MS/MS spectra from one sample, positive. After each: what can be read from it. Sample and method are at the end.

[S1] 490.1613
311.1030 = 100 "C17H15N2O4+", 293.0924 = 87 "C17H13N2O3+", 454.1403 = 27 "C26H20N3O5+ (loss of 2 H2O)", 146.0602 = 26 "C9H8NO+", 160.0395 = 18 "C9H6NO2+", 430.1403 = 16 "C24H20N3O5+ (loss of C2H4O2)", 426.1454 = 15 "C25H20N3O4+ (loss of CH2O2 + H2O)", 472.1507 = 13 "C26H22N3O6+ (loss of H2O)", 265.0975 = 13 "C16H13N2O2+", 307.1079 = 12 "C18H15N2O3+", 267.1131 = 10 "C16H15N2O2+", 226.1103 = 9, 384.1347 = 8 "C23H18N3O3+", 444.1559 = 7 "C25H22N3O5+ (loss of CH2O2)"
Assignment: Likely formula C26H23N3O7 ([M+H]+, ion C26H24N3O7+). Likely class: Benzene and substituted derivatives. Eluted at 5.8 min.

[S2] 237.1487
237.1487 = 100 "C14H21O3+ precursor", 159.1169 = 28, 181.0860 = 15 "C10H13O3+ (loss of C4H8)", 177.1275 = 10 "C12H17O+ (loss of C2H4O2)", 163.0755 = 9 "C10H11O2+ (loss of C4H10O)", 219.1381 = 9 "C14H19O2+ (loss of H2O)", 137.0598 = 6 "C8H9O2+", 121.0648 = 5 "C8H9O+", 135.0805 = 5 "C9H11O+", 109.0649 = 4 "C7H9O+", 131.0856 = 4 "C10H11+", 93.0699 = 3 "C7H9+", 139.0754 = 3 "C8H11O2+ (loss of C6H10O)", 119.0856 = 3 "C9H11+"
Assignment: The ion is C14H21O3+. Eluted at 6.0 min.

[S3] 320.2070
113.0598 = 100 "C6H9O2+", 97.0650 = 79 "C6H9O+", 127.0755 = 51 "C7H11O2+", 99.0806 = 44 "C6H11O+", 123.0806 = 39, 95.0857 = 24 "C7H11+", 101.0599 = 21 "C5H9O2+", 99.0442 = 18 "C5H7O2+", 125.0962 = 9 "C8H13O+", 111.0806 = 9 "C7H11O+", 153.0549 = 9 "C8H9O3+", 109.1014 = 8 "C8H13+", 107.0857 = 8 "C8H11+", 137.0963 = 8
Assignment: The ion is C15H30NO6+. Eluted at 5.9 min.

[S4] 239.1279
123.0805 = 100, 99.0442 = 94 "C5H7O2+", 163.1119 = 60 "C11H15O+ (loss of C2H4O3)", 125.0962 = 55 "C8H13O+", 137.0962 = 53, 179.1432 = 50, 85.0286 = 48 "C4H5O2+", 239.1279 = 48 "C13H19O4+ precursor", 221.1534 = 45, 121.1012 = 45, 221.1182 = 42 "C13H17O3+ (loss of H2O)", 169.1225 = 41 "C10H17O2+ (loss of C3H2O2)", 179.1070 = 40 "C11H15O2+ (loss of C2H4O2)", 107.0856 = 40 "C8H11+"
Assignment: The ion is C13H19O4+. Eluted at 6.1 min.

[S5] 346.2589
97.0649 = 100 "C6H9O+", 123.0805 = 58, 115.0755 = 50 "C6H11O2+", 155.1068 = 46 "C9H15O2+", 99.0441 = 35 "C5H7O2+", 95.0856 = 30 "C7H11+", 111.0805 = 28 "C7H11O+", 101.0597 = 28 "C5H9O2+", 113.0598 = 26 "C6H9O2+", 109.1012 = 25 "C8H13+", 121.1013 = 24, 169.0864 = 23 "C9H13O3+", 137.0965 = 18, 107.0855 = 15 "C8H11+"
Assignment: Best ion formula, uncertain: C18H36NO5+. Eluted at 6.0 min.

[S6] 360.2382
123.0805 = 100, 251.1644 = 82 "C15H23O3+", 99.0442 = 64 "C5H7O2+", 113.0598 = 61 "C6H9O2+", 97.0649 = 45 "C6H9O+", 269.1749 = 35 "C15H25O4+ (loss of C3H9NO2)", 101.0598 = 31 "C5H9O2+", 169.1225 = 25 "C10H17O2+", 111.0806 = 25 "C7H11O+", 137.0962 = 24, 121.1012 = 23, 109.1012 = 23 "C8H13+", 115.0756 = 20 "C6H11O2+", 139.0754 = 19 "C8H11O2+"
Assignment: Likely formula C18H30O6 ([M+NH4]+, ion C18H34NO6+). Eluted at 6.1 min.

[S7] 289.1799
289.1800 = 100 "C18H25O3+ precursor", 233.1175 = 74 "C14H17O3+ (loss of C4H8)", 229.1590 = 30 "C16H21O+ (loss of C2H4O2)", 271.1695 = 26 "C18H23O2+ (loss of H2O)", 109.0649 = 21 "C7H9O+", 149.0599 = 19 "C9H9O2+", 145.1012 = 13 "C11H13+", 173.0962 = 13 "C12H13O+", 167.1068 = 12 "C10H15O2+", 147.0806 = 12 "C10H11O+", 159.1170 = 11, 247.1694 = 11 "C16H23O2+ (loss of C2H2O)", 211.1485 = 10 "C16H19+ (loss of C2H6O3)", 107.0856 = 10 "C8H11+"
Assignment: The ion is C18H25O3+. Eluted at 6.0 min.

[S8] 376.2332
97.0649 = 100 "C6H9O+", 123.0806 = 80, 99.0442 = 70 "C5H7O2+", 115.0755 = 52 "C6H11O2+", 101.0598 = 45 "C5H9O2+", 137.0964 = 41, 95.0856 = 34 "C7H11+", 121.1013 = 30, 111.0806 = 29 "C7H11O+", 109.1013 = 28 "C8H13+", 153.0914 = 25 "C9H13O2+", 109.0649 = 25 "C7H9O+", 113.0598 = 23 "C6H9O2+", 169.0861 = 22 "C9H13O3+"
Assignment: Likely formula C18H30O7 ([M+NH4]+, ion C18H34NO7+). Eluted at 5.9 min.

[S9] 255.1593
237.1488 = 100 "C14H21O3+ (loss of H2O)", 219.1382 = 56 "C14H19O2+ (loss of 2 H2O)", 191.1432 = 50 "C13H19O+ (loss of CH2O2 + H2O)", 177.1276 = 39 "C12H17O+ (loss of C2H6O3)", 173.1327 = 23, 131.0856 = 7 "C10H11+", 107.0856 = 6 "C8H11+", 153.0911 = 6 "C9H13O2+", 145.1014 = 6, 121.1013 = 5, 123.0805 = 5, 149.0962 = 5 "C10H13O+", 135.0806 = 4 "C9H11O+", 137.0962 = 4
Assignment: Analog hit: Loliolide | CC1(C)CC(O)CC2(C)OC(=O)C=C12 | [M+H]+ | delta +58.0419 | +C3H6O. Formula C14H22O4, [M+H]+. The scaffold is a hypothesis. Eluted at 5.8 min.

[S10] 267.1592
123.0805 = 100, 207.1017 = 85 "C12H15O3+ (loss of C3H8O)", 121.1012 = 65, 225.1123 = 57 "C12H17O4+ (loss of C3H6)", 249.1486 = 48 "C15H21O3+ (loss of H2O)", 267.1585 = 47 "C15H23O4+ precursor", 169.0860 = 44 "C9H13O3+ (loss of C6H10O)", 109.0649 = 42 "C7H9O+", 249.1122 = 41, 165.0912 = 41 "C10H13O2+", 113.0598 = 37 "C6H9O2+", 209.1174 = 33 "C12H17O3+ (loss of C3H6O)", 95.0856 = 31 "C7H11+", 125.0962 = 31 "C8H13O+"
Assignment: The ion is C15H23O4+. Eluted at 5.8 min.

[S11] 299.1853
113.0598 = 100 "C6H9O2+", 111.0806 = 56 "C7H11O+", 263.1645 = 40 "C16H23O3+ (loss of 2 H2O)", 125.0963 = 40 "C8H13O+", 245.1540 = 35 "C16H21O2+ (loss of 3 H2O)", 153.0912 = 29 "C9H13O2+", 171.1017 = 25 "C9H15O3+", 107.0856 = 24 "C8H11+", 169.1225 = 19 "C10H17O2+", 217.1589 = 18 "C15H21O+ (loss of CH6O4)", 109.1013 = 18 "C8H13+", 281.1752 = 16 "C16H25O4+ (loss of H2O)", 197.1000 = 15, 227.1433 = 15 "C16H19O+ (loss of H8O4)"
Assignment: The ion is C16H27O5+. Eluted at 6.1 min.

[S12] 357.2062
357.2065 = 100 "C22H29O4+ precursor", 177.0913 = 24 "C11H13O2+", 93.0700 = 22 "C7H9+", 159.0804 = 19 "C11H11O+", 137.0598 = 16 "C8H9O2+", 151.0755 = 13 "C9H11O2+", 131.0857 = 12 "C10H11+", 123.0806 = 12, 97.0649 = 12 "C6H9O+", 105.0699 = 11 "C8H9+", 133.1014 = 11, 283.1325 = 11 "C18H19O3+ (loss of C4H10O)", 115.0755 = 9 "C6H11O2+", 339.1943 = 9
Assignment: The ion is C22H29O4+. Eluted at 5.9 min.

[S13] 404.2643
97.0649 = 100 "C6H9O+", 123.0805 = 59, 115.0755 = 57 "C6H11O2+", 99.0441 = 35 "C5H7O2+", 101.0599 = 34 "C5H9O2+", 95.0856 = 31 "C7H11+", 121.1013 = 29, 169.0861 = 26 "C9H13O3+", 155.1067 = 26 "C9H15O2+", 173.1177 = 23 "C9H17O3+", 137.0963 = 22, 109.1013 = 21 "C8H13+", 111.0805 = 20 "C7H11O+", 139.1121 = 19 "C9H15O+"
Assignment: Likely formula C20H34O7 ([M+NH4]+, ion C20H38NO7+). Eluted at 5.8 min.

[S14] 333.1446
255.1130 = 100 "C15H15N2O2+ (loss of C2H6O3)", 301.1185 = 41 "C16H17N2O4+ (loss of CH4O)", 283.1080 = 40 "C16H15N2O3+ (loss of CH6O2)", 241.0973 = 26 "C14H13N2O2+ (loss of C3H8O3)", 227.1183 = 10 "C14H15N2O+", 240.0888 = 5, 257.1288 = 4 "C15H17N2O2+ (loss of C2H4O3)", 210.0915 = 2, 212.1105 = 2
Assignment: Likely formula C17H20N2O5 ([M+H]+, ion C17H21N2O5+). Eluted at 5.8 min.

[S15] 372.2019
225.1125 = 100 "C12H17O4+", 123.0805 = 47, 207.1022 = 40 "C12H15O3+", 139.0754 = 25 "C8H11O2+", 95.0857 = 23 "C7H11+", 137.0963 = 22, 97.0650 = 22 "C6H9O+", 337.1642 = 21 "C18H25O6+ (loss of H2O + NH3)", 169.0860 = 20 "C9H13O3+", 165.0912 = 20 "C10H13O2+", 319.1542 = 19 "C18H23O5+ (loss of 2 H2O + NH3)", 291.1590 = 18 "C17H23O4+ (loss of CH7NO3)", 107.0859 = 18 "C8H11+", 121.1012 = 18
Assignment: Likely formula C18H26O7 ([M+NH4]+, ion C18H30NO7+). Eluted at 5.8 min.

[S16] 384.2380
271.1696 = 100 "C18H23O2+", 117.0911 = 33 "C6H13O2+", 203.1433 = 28 "C14H19O+", 83.0494 = 26 "C5H7O+", 189.1276 = 23 "C13H17O+", 125.0599 = 18 "C7H9O2+", 175.1330 = 13 "C9H19O3+", 159.1170 = 12, 121.1013 = 12, 149.0600 = 12 "C9H9O2+", 123.0805 = 11, 109.0649 = 11 "C7H9O+", 367.2692 = 10, 145.1012 = 9 "C11H13+"
Assignment: Likely formula C20H30O6 ([M+NH4]+, ion C20H34NO6+). Eluted at 6.1 min.

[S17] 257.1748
109.1013 = 100 "C8H13+", 83.0857 = 36 "C6H11+", 121.1013 = 33, 101.0598 = 33 "C5H9O2+", 99.0805 = 29 "C6H11O+", 127.0755 = 26 "C7H11O2+", 147.1169 = 24 "C11H15+", 239.1643 = 24 "C14H23O3+ (loss of H2O)", 221.1538 = 22 "C14H21O2+ (loss of 2 H2O)", 183.1382 = 20 "C11H19O2+ (loss of C3H6O2)", 257.1747 = 19 "C14H25O4+ precursor", 115.0391 = 18 "C5H7O3+", 107.0856 = 18 "C8H11+", 153.0911 = 17 "C9H13O2+"
Assignment: The ion is C14H25O4+. Eluted at 6.1 min.

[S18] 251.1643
123.0805 = 100, 251.1645 = 38 "C15H23O3+ precursor", 159.1170 = 25, 147.1169 = 23 "C11H15+", 233.1535 = 22 "C15H21O2+ (loss of H2O)", 191.1431 = 21 "C13H19O+ (loss of C2H4O2)", 121.1012 = 21, 173.1327 = 20 "C13H17+ (loss of C2H6O3)", 167.1069 = 19 "C10H15O2+ (loss of C5H8O)", 119.0858 = 18 "C9H11+", 145.1013 = 17 "C11H13+", 137.0964 = 16, 107.0856 = 16 "C8H11+", 187.1478 = 16 "C14H19+ (loss of CH2O2 + H2O)"
Assignment: The ion is C15H23O3+. Eluted at 6.0 min.

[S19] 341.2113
341.2123 = 100 "C22H29O3+ precursor", 105.0700 = 31 "C8H9+", 133.1013 = 24, 95.0493 = 24 "C6H7O+", 97.0649 = 22 "C6H9O+", 161.0963 = 21 "C11H13O+", 123.0805 = 19, 93.0699 = 19 "C7H9+", 115.0756 = 16 "C6H11O2+", 151.0757 = 14 "C9H11O2+", 119.0858 = 13 "C9H11+", 107.0856 = 11 "C8H11+", 121.1012 = 11, 109.0650 = 11 "C7H9O+"
Assignment: The ion is C22H29O3+. Eluted at 5.9 min.

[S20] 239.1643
123.0805 = 100, 161.1329 = 52 "C12H17+ (loss of C2H6O3)", 203.1434 = 42 "C14H19O+ (loss of 2 H2O)", 221.1539 = 36 "C14H21O2+ (loss of H2O)", 161.0963 = 32 "C11H13O+ (loss of C3H10O2)", 163.1119 = 29 "C11H15O+ (loss of C3H8O2)", 121.1013 = 29, 113.0598 = 24 "C6H9O2+", 125.0963 = 22 "C8H13O+", 179.1435 = 20 "C12H19O+ (loss of C2H4O2)", 133.1013 = 19, 107.0857 = 19 "C8H11+", 137.0963 = 16, 119.0856 = 16 "C9H11+"
Assignment: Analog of 7-methylidene-10-oxo-4-propan-2-ylundec-5-enoic acid (C=C(C=CC(CCC(=O)O)C(C)C)CCC(C)=O); mass difference -14.0157, -CH2. So [M+H]+ of C14H22O3. The formula is firmer than the structure. Eluted at 6.0 min.

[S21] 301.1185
255.1131 = 100 "C15H15N2O2+ (loss of CH2O2)", 283.1080 = 40 "C16H15N2O3+ (loss of H2O)", 241.0974 = 34 "C14H13N2O2+ (loss of C2H4O2)", 227.1181 = 16 "C14H15N2O+ (loss of C2H2O3)", 301.1182 = 13 "C16H17N2O4+ precursor", 240.0889 = 9, 213.1021 = 4 "C13H13N2O+ (loss of C3H4O3)", 210.0913 = 4, 97.0649 = 3, 238.1525 = 3, 226.0727 = 3, 115.0754 = 3, 257.1287 = 3, 212.0941 = 2
Assignment: The ion is C16H17N2O4+. Eluted at 5.8 min.

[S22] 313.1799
267.1750 = 100 "C19H23O+ (loss of CH2O2)", 313.1810 = 98 "C20H25O3+ precursor", 157.1014 = 80 "C12H13+", 123.0805 = 80, 131.0857 = 63 "C10H11+", 171.1171 = 59 "C13H15+", 97.0649 = 52 "C6H9O+", 295.1694 = 49 "C20H23O2+ (loss of H2O)", 249.1650 = 47 "C19H21+ (loss of CH2O2 + H2O)", 209.1327 = 41 "C16H17+", 217.1226 = 39 "C14H17O2+ (loss of C6H8O)", 95.0856 = 39 "C7H11+", 143.0857 = 38 "C11H11+", 129.0700 = 38 "C10H9+"
Assignment: The ion is C20H25O3+. Eluted at 5.7 min.

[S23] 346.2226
97.0649 = 100 "C6H9O+", 123.0805 = 93, 101.0598 = 53 "C5H9O2+", 111.0806 = 48 "C7H11O+", 99.0442 = 41 "C5H7O2+", 121.1012 = 37, 95.0856 = 26 "C7H11+", 109.1013 = 23 "C8H13+", 115.0755 = 23 "C6H11O2+", 137.0964 = 22, 139.0755 = 20 "C8H11O2+", 109.0650 = 19 "C7H9O+", 107.0857 = 18 "C8H11+", 169.0861 = 18 "C9H13O3+"
Assignment: The ion is C17H32NO6+. Eluted at 6.0 min.

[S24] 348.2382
99.0806 = 100 "C6H11O+", 113.0598 = 100 "C6H9O2+", 211.1331 = 64, 121.1013 = 60, 139.1119 = 57 "C9H15O+", 111.0806 = 57 "C7H11O+", 171.1018 = 52 "C9H15O3+", 123.0805 = 50, 348.2394 = 49 "C17H34NO6+ precursor", 97.0649 = 46 "C6H9O+", 101.0599 = 41 "C5H9O2+", 97.1014 = 34 "C7H13+", 125.0962 = 33 "C8H13O+", 127.0755 = 33 "C7H11O2+"
Assignment: The ion is C17H34NO6+. This ion alone may not settle the call. Eluted at 5.8 min.

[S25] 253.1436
207.1382 = 100 "C13H19O2+ (loss of CH2O2)", 235.1331 = 94 "C14H19O3+ (loss of H2O)", 113.0598 = 63 "C6H9O2+", 123.0805 = 47, 149.0963 = 35 "C10H13O+", 253.1430 = 35 "C14H21O4+ precursor", 189.1275 = 31 "C13H17O+ (loss of CH2O2 + H2O)", 175.0756 = 27 "C11H11O2+ (loss of C3H10O2)", 107.0856 = 25 "C8H11+", 121.1013 = 25, 153.0911 = 23 "C9H13O2+", 193.1227 = 22 "C12H17O2+ (loss of C2H4O2)", 175.1117 = 21 "C12H15O+ (loss of C2H6O3)", 217.1224 = 20 "C14H17O2+ (loss of 2 H2O)"
Assignment: The ion is C14H21O4+. Eluted at 5.9 min.

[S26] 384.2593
89.0599 = 100 "C4H9O2+", 133.0861 = 95, 155.1068 = 87 "C9H15O2+", 349.2229 = 43 "C17H33O7+ (loss of H2O + NH3)", 99.0442 = 28 "C5H7O2+", 117.0548 = 23 "C5H9O3+", 101.0599 = 19 "C5H9O2+", 129.0912 = 12 "C7H13O2+", 177.1124 = 12 "C8H17O4+", 221.1385 = 7 "C10H21O5+", 83.0858 = 7 "C6H11+", 111.0806 = 6 "C7H11O+", 180.1018 = 5 "C10H14NO2+", 87.0443 = 5 "C4H7O2+"
Assignment: Likely formula C17H34O8 ([M+NH4]+, ion C17H38NO8+). Eluted at 5.8 min.

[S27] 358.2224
169.0861 = 100 "C9H13O3+", 123.0805 = 57, 97.0649 = 41 "C6H9O+", 109.0650 = 32 "C7H9O+", 111.0807 = 31 "C7H11O+", 121.1014 = 27, 139.0755 = 24 "C8H11O2+", 113.0597 = 21 "C6H9O2+", 137.0963 = 20, 99.0441 = 18 "C5H7O2+", 125.0963 = 18 "C8H13O+", 109.1015 = 17 "C8H13+", 305.1747 = 16 "C18H25O4+ (loss of 2 H2O + NH3)", 153.0912 = 15 "C9H13O2+"
Assignment: Likely formula C18H28O6 ([M+NH4]+, ion C18H32NO6+). Eluted at 5.9 min.

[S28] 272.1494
195.1018 = 100 "C11H15O3+ (loss of C2H7NO2)", 149.0963 = 48 "C10H13O+", 107.0857 = 18 "C8H11+", 177.0912 = 13 "C11H13O2+ (loss of C2H9NO3)", 135.0806 = 13 "C9H11O+", 153.0911 = 8 "C9H13O2+", 121.1013 = 7, 131.0858 = 6 "C10H11+", 105.0701 = 3, 93.0700 = 3, 95.0856 = 3, 91.0542 = 2, 123.0806 = 2, 159.1172 = 2
Assignment: The ion is C13H22NO5+. Eluted at 5.8 min.

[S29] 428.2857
89.0599 = 100 "C4H9O2+", 155.1069 = 58 "C9H15O2+", 133.0861 = 56, 393.2488 = 29 "C19H37O8+ (loss of H2O + NH3)", 177.1124 = 27 "C8H17O4+", 410.2278 = 20, 99.0442 = 19 "C5H7O2+", 428.2793 = 11, 101.0599 = 6 "C5H9O2+", 129.0912 = 6 "C7H13O2+", 87.0443 = 5 "C4H7O2+", 123.0804 = 4, 109.0649 = 3, 131.0702 = 3
Assignment: Likely formula C19H38O9 ([M+NH4]+, ion C19H42NO9+). Eluted at 5.9 min.

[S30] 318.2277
99.0442 = 100 "C5H7O2+", 113.0598 = 90 "C6H9O2+", 131.0704 = 70 "C6H11O3+", 97.0649 = 56 "C6H9O+", 101.0598 = 38 "C5H9O2+", 121.1012 = 34, 247.1697 = 32 "C16H23O2+ (loss of H9NO3)", 157.0863 = 29 "C8H13O3+", 111.0442 = 26 "C6H7O2+", 115.0755 = 24 "C6H11O2+", 109.0648 = 22 "C7H9O+", 85.0649 = 21 "C5H9O+", 95.0857 = 21 "C7H11+", 109.1013 = 19 "C8H13+"
Assignment: The ion is C16H32NO5+. Eluted at 6.0 min.

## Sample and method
Source: Pseudo-nitzschia cuspidata
Instrument: Q Exactive
Method: Q Exactive
Treatment: jasmonic acid
Data set: 220420 PcuspJA EnvMetabOrbi
